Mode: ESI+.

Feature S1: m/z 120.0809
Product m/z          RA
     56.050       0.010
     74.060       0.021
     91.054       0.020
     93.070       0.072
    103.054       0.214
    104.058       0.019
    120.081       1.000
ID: Composition C8H10N+; not identified further. Possibly formed in the source. (p = 1.00). tR 0.5 min.

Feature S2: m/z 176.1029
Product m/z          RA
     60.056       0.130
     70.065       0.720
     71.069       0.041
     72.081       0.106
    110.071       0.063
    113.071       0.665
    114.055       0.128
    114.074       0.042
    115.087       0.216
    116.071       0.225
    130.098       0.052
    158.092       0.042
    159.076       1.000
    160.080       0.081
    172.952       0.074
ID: C6H13N3O3, seen as [M+H]+. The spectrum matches Citrulline, NC(=O)NCCCC(N)C(=O)O (MSI level 2). tR 0.6 min.

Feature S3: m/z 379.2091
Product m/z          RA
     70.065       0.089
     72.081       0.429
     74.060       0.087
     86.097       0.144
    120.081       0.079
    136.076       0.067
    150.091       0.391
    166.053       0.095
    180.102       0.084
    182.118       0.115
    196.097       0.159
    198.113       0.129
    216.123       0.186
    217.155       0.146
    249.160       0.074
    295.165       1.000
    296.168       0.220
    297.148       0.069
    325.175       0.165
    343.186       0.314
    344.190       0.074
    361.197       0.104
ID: C16H31N2O8+; most likely C16H30N2O8 as [M+H]+. No structure assigned. (p = 0.98). tR 0.6 min.
Ranked candidates for C16H30N2O8 [M+H]+: CC(C)C(NC(=O)C(NCC(=O)C(O)C(O)C(O)CO)C(C)C)C(=O)O (in silico) 0.12; CC(C)C(NC(=O)C(NCC1(O)OC(CO)C(O)C1O)C(C)C)C(=O)O (in silico) 0.04; other 0.84

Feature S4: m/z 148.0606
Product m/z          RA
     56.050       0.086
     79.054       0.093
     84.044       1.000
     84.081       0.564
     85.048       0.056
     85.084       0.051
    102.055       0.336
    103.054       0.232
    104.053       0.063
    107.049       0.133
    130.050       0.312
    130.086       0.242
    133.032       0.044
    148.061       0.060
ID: [M+H]+ of C5H9NO4: glutamic acid, NC(CCC(=O)O)C(=O)O. (p = 0.98). tR 0.5 min.
Ranked candidates for C5H9NO4 [M+H]+: glutamic acid, NC(CCC(=O)O)C(=O)O 0.98; other 0.02

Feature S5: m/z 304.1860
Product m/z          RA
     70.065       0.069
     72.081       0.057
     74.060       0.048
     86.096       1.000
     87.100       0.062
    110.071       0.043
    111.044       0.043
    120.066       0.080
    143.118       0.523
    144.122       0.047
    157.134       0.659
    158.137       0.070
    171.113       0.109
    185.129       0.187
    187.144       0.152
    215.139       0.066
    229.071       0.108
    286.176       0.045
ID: C13H26N3O5+; most likely C13H25N3O5 as [M+H]+. No structure assigned. Class: Polypeptides. (p = 0.98). tR 0.6 min.
Ranked candidates for C13H25N3O5 [M+H]+: Ile-Ala-Thr, CCC(C)C(N)C(=O)NC(C)C(=O)NC(C(=O)O)C(C)O 0.24; Leu-Ala-Thr, CC(C)CC(N)C(=O)NC(C)C(=O)NC(C(=O)O)C(C)O 0.06; other 0.70

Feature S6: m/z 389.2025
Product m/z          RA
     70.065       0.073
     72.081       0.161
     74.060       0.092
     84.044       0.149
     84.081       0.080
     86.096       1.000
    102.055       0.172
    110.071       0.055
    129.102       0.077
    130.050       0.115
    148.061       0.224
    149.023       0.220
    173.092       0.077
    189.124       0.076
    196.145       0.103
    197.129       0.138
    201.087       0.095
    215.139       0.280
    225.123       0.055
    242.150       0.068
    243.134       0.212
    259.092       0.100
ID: C16H29N4O7+; most likely C16H28N4O7 as [M+H]+. No structure assigned. (p = 1.00). tR 0.6 min.

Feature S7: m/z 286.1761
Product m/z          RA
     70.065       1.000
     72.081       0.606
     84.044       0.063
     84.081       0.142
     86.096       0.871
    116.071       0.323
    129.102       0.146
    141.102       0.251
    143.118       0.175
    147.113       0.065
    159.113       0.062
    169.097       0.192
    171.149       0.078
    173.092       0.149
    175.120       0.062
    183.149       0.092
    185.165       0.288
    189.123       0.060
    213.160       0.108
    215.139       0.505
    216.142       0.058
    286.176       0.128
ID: C13H24N3O4+; most likely C13H23N3O4 as [M+H]+. No structure assigned. (p = 0.99). tR 0.6 min.
Ranked candidates for C13H23N3O4 [M+H]+: Ala-Val-Pro, CC(N)C(=O)NC(C(=O)N1CCCC1C(=O)O)C(C)C 0.30; other 0.70

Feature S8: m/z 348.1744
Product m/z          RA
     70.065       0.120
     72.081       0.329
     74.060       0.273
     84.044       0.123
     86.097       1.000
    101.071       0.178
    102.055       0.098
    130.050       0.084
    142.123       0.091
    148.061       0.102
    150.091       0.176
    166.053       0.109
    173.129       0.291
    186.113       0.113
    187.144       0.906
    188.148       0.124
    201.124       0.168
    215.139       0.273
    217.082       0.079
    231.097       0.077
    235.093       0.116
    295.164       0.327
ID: C14H26N3O7+; most likely C14H25N3O7 as [M+H]+. No structure assigned. (p = 0.99). tR 0.5 min.

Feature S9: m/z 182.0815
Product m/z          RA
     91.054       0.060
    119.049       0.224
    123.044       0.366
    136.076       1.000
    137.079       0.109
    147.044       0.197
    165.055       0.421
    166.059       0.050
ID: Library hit: Tyrosine; C9H11NO3; [M+H]+; NC(Cc1ccc(O)cc1)C(=O)O. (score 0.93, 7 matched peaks). tR 0.5 min.

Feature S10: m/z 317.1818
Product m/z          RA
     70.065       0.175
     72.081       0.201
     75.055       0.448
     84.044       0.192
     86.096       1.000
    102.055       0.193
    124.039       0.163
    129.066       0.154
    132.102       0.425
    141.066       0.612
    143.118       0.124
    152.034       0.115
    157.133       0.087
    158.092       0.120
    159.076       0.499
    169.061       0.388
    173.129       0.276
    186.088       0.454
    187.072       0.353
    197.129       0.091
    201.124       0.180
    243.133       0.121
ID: C13H25N4O5+; most likely C13H24N4O5 as [M+H]+. No structure assigned. (p = 0.98). tR 0.7 min.
Ranked candidates for C13H24N4O5 [M+H]+: Gln-Gly-Leu, CC(C)CC(NC(=O)CNC(=O)C(N)CCC(N)=O)C(=O)O 0.05; Gln-Gly-Ile, CCC(C)C(NC(=O)CNC(=O)C(N)CCC(N)=O)C(=O)O 0.05; other 0.90

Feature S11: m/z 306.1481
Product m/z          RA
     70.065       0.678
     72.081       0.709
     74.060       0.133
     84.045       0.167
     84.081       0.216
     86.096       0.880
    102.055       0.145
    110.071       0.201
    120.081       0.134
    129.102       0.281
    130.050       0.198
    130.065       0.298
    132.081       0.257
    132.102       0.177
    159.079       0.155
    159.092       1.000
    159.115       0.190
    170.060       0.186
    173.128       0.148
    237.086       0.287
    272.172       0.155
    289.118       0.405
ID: Level 4: C12H23N3O4S | [M+H]+. tR 0.8 min.

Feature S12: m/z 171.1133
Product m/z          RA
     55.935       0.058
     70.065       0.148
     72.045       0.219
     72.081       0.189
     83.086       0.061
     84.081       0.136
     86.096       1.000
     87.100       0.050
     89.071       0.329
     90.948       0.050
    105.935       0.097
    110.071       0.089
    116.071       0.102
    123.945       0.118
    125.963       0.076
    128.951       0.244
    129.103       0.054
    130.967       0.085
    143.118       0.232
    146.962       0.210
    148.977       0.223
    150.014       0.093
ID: Composition C8H15N2O2+; not identified further. (p = 1.00). tR 0.7 min.
Ranked candidates: Gly-Ile, CCC(C)C(NC(=O)CN)C(=O)O as [M+H-H2O]+ 0.12; 3-(2-methylpropyl)piperazine-2,5-dione, CC(C)CC1NC(=O)CNC1=O as [M+H]+ 0.08; 2-methyl-5-propan-2-yl-2,5-dihydropyrazine-3,6-diol, CC1N=C(O)C(C(C)C)N=C1O as [M+H]+ 0.04; CCC(C)C1NC(=O)CNC1=O as [M+H]+ 0.04; other 0.72

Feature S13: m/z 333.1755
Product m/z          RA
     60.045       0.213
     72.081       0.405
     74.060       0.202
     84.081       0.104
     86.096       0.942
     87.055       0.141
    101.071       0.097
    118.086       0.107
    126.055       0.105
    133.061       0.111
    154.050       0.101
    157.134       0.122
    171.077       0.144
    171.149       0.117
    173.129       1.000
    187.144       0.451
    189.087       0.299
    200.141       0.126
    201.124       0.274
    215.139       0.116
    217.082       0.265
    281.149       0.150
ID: C13H25N4O6+; most likely C13H24N4O6 as [M+H]+. No structure assigned. (p = 0.96). tR 0.5 min.

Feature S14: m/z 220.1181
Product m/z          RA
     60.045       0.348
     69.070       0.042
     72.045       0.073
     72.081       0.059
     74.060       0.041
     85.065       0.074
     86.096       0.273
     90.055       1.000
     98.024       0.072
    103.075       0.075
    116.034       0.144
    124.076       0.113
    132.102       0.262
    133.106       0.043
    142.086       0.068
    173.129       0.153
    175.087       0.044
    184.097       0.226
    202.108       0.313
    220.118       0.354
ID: Level 3: C9H17NO5 | [M+H]+ | pantothenic acid or isomer | CC(C)(CO)C(O)C(=O)NCCC(=O)O. tR 0.7 min.

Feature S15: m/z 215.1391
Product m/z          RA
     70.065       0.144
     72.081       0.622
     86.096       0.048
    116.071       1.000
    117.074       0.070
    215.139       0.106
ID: Putatively Valylproline (C10H18N2O3, [M+H]+): NC(C(=O)N1CCCC1C(=O)O)C(C)C. tR 0.7 min.

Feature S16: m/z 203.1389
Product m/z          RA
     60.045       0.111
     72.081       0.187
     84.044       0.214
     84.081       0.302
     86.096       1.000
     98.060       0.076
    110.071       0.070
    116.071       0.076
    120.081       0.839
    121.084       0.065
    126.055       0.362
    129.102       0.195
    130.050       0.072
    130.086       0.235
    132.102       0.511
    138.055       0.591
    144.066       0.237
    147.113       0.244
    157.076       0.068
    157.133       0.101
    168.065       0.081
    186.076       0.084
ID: C9H19N2O3+; most likely C9H18N2O3 as [M+H]+. No structure assigned. Class: Carboxylic acids and derivatives. (p = 0.99). tR 0.8 min.
Ranked candidates for C9H18N2O3 [M+H]+: Ala-Ile, CCC(C)C(NC(=O)C(C)N)C(=O)O 0.07; Ala-Leu, CC(C)CC(NC(=O)C(C)N)C(=O)O 0.06; other 0.87

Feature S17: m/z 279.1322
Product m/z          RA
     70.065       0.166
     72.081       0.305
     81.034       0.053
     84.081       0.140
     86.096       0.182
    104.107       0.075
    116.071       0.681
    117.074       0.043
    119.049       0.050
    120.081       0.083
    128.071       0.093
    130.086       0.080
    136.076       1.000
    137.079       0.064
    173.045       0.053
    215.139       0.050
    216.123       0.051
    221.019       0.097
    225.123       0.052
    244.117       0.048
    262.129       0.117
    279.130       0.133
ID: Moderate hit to tyrosyl-proline, NC(Cc1ccc(O)cc1)C(=O)N1CCCC1C(=O)O; C14H18N2O4 as [M+H]+. The formula is firmer than the structure. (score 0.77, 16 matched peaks). tR 0.8 min.

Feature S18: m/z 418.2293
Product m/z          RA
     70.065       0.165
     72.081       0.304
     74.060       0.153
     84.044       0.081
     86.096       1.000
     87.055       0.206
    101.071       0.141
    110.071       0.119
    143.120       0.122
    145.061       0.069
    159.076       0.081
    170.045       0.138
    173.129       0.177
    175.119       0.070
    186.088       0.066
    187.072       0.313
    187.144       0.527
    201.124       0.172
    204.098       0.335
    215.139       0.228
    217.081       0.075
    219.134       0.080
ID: C17H32N5O7+; most likely C17H31N5O7 as [M+H]+. No structure assigned. (p = 0.98). tR 0.8 min.
Ranked candidates for C17H31N5O7 [M+H]+: CC(C)CC(NC(=O)C(N)C(C)O)C(=O)NC(CC(N)=O)C(=O)NC(C)C(=O)O (in silico) 0.10; CCC(C)C(NC(=O)C(N)C(C)O)C(=O)NC(CC(N)=O)C(=O)NC(C)C(=O)O (in silico) 0.04; other 0.86

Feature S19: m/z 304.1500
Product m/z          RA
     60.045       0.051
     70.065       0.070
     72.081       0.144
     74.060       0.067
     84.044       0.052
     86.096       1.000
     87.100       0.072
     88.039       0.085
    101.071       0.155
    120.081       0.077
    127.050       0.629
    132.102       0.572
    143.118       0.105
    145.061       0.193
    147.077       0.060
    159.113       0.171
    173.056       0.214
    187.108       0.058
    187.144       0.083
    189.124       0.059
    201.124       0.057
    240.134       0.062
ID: C12H22N3O6+; most likely C12H21N3O6 as [M+H]+. No structure assigned. (p = 0.90). tR 0.7 min.

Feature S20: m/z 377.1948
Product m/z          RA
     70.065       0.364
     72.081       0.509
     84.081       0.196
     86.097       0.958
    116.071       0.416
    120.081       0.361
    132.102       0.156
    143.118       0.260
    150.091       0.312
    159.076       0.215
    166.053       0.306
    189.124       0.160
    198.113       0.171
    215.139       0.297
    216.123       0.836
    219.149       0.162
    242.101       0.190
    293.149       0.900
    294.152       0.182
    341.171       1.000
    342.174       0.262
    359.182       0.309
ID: C16H29N2O8+; most likely C16H28N2O8 as [M+H]+. No structure assigned. (p = 0.95). tR 0.7 min.

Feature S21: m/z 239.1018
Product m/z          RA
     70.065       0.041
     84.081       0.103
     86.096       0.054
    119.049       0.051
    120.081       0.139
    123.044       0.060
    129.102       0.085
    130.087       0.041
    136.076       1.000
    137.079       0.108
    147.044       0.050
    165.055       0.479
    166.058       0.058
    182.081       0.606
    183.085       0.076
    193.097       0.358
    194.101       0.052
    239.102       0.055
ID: C11H14N2O4, seen as [M+H]+. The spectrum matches Gly-Tyr, NCC(=O)NC(Cc1ccc(O)cc1)C(=O)O (MSI level 2). Stereochemistry is not determined. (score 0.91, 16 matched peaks). tR 0.5 min.

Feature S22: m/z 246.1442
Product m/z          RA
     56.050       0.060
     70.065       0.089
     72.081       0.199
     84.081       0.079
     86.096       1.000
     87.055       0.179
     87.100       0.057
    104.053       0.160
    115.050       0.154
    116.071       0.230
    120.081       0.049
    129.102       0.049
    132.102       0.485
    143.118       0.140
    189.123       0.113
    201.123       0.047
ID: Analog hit: aspartylleucine | CC(C)CC(NC(=O)C(N)CC(=O)O)C(=O)O | [M+H]+ | delta -0.9840 | +HN -O. 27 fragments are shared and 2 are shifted. That gives C10H19N3O4 ([M+H]+). The scaffold is a hypothesis. tR 0.8 min.

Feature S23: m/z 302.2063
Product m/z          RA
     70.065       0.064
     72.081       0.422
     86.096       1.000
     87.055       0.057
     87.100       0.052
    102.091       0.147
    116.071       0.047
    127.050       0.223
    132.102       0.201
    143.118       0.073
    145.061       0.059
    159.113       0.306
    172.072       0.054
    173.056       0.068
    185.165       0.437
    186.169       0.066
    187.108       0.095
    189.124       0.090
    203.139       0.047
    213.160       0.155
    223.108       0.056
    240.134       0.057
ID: C14H28N3O4+; most likely C14H27N3O4 as [M+H]+. No structure assigned. (p = 1.00). tR 0.8 min.
Ranked candidates for C14H27N3O4 [M+H]+: Ile-Val-Ala, CCC(C)C(N)C(=O)NC(C(=O)NC(C)C(=O)O)C(C)C 0.06; Val-Ile-Ala, CCC(C)C(NC(=O)C(N)C(C)C)C(=O)NC(C)C(=O)O 0.04; other 0.90

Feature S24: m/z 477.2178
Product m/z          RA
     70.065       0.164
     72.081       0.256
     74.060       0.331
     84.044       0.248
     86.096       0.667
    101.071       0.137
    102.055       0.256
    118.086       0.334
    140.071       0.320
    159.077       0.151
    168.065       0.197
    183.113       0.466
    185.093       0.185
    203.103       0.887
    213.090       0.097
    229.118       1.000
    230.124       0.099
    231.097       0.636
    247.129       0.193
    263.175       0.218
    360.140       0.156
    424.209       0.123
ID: C19H33N4O10+; most likely C19H32N4O10 as [M+H]+. No structure assigned. (p = 0.97). tR 0.7 min.
Ranked candidates for C19H32N4O10 [M+H]+: CC(C)C(NC(=O)C(CCC(=O)O)NC(=O)C(CCC(=O)O)NC(=O)C(N)C(C)O)C(=O)O (in silico) 0.16; other 0.84

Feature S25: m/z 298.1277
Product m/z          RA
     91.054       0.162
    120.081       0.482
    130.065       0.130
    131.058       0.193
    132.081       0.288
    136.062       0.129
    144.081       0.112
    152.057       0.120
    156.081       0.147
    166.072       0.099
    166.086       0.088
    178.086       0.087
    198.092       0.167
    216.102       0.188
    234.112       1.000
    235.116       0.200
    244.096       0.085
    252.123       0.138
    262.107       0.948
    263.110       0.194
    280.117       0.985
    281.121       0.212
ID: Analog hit: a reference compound | O=CC(NC(Cc1ccccc1)C(=O)O)C(O)C(O)C(O)CO | [M+H]+ | delta -30.0106 | -CH2O. (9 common, 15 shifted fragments) So [M+H]+ of C14H19NO6. The link is tentative. tR 0.6 min.

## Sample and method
Organism or sample type: Mus musculus
Instrument: Q-Exactive
Preparation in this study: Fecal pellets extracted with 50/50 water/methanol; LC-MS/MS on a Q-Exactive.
Latitude and longitude as deposited: 32.84 N, 117.26 W
Material: feces
Extract: 50/50 water/methanol
Dose: 8 weeks
Treatment: intermittent hypoxia (IHH)
Cage: 2
Time: collection 12
Setting: In chamber
Medium: high-fat diet
Genotype: LDLR knockout
Data set: Mouse Fecal Metabolites
